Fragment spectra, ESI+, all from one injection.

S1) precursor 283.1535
strong (>30%): 95.0493 [C6H7O+] 99.0442 [C5H7O2+] 163.1119 [C11H15O+] 181.0497 [C9H9O4+] 283.1525 [C15H23O5+ precursor]
medium (5-30%): 71.0496 [C4H7O+] 93.0700 [C7H9+] 95.0857 [C7H11+] 107.0856 [C8H11+] 109.0649 [C7H9O+] 111.0442 [C6H7O2+] 111.0806 [C7H11O+] 121.0285 [C7H5O2+] 149.0962 [C10H13O+] 181.1222 [C11H17O2+] 247.1330 [C15H19O3+ (loss of 2 H2O)] 247.1695 265.1431 [C15H21O4+ (loss of H2O)]
-> Best ion formula, uncertain: C15H23O5+. Elutes at 2.9 min.

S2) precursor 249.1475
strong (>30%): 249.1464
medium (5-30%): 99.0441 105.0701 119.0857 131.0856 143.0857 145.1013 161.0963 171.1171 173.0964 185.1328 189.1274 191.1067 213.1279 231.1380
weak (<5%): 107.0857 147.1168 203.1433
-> No annotation. Elutes at 3.0 min.

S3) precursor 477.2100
strong (>30%): 237.0911 [C16H13O2+] 279.1378 [C19H19O2+] 297.1482 [C19H21O3+]
medium (5-30%): 85.0286 [C4H5O2+] 99.0806 [C6H11O+] 197.0600 [C13H9O2+] 199.0755 [C13H11O2+] 211.0755 [C14H11O2+] 213.0912 [C14H13O2+] 223.0758 [C15H11O2+] 225.0917 [C15H13O2+] 251.1069 [C17H15O2+] 261.1273 [C19H17O+] 280.1411 298.1514
weak (<5%): 81.0701 [C6H9+] 238.0972 447.3484
-> Likely formula C25H32O9 ([M+H]+, ion C25H33O9+). Elutes at 2.9 min.

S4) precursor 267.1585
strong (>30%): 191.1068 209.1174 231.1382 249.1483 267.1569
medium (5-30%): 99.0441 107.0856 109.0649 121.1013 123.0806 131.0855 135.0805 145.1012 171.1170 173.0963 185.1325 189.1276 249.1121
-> No annotation. Elutes at 2.9 min.

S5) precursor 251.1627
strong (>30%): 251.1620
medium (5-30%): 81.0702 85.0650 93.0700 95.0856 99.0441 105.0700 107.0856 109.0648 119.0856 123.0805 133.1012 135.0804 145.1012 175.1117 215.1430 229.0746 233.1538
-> No annotation. Elutes at 2.9 min.

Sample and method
Sample origin: Homo sapiens
Instrument: Q Exactive
Run details: clinical group: healthy; material: vagina; method: C18 positive ESI, Q Exactive; extract: ethanol-water (9:1)
Dataset: Amerindians UrbanizationGradient
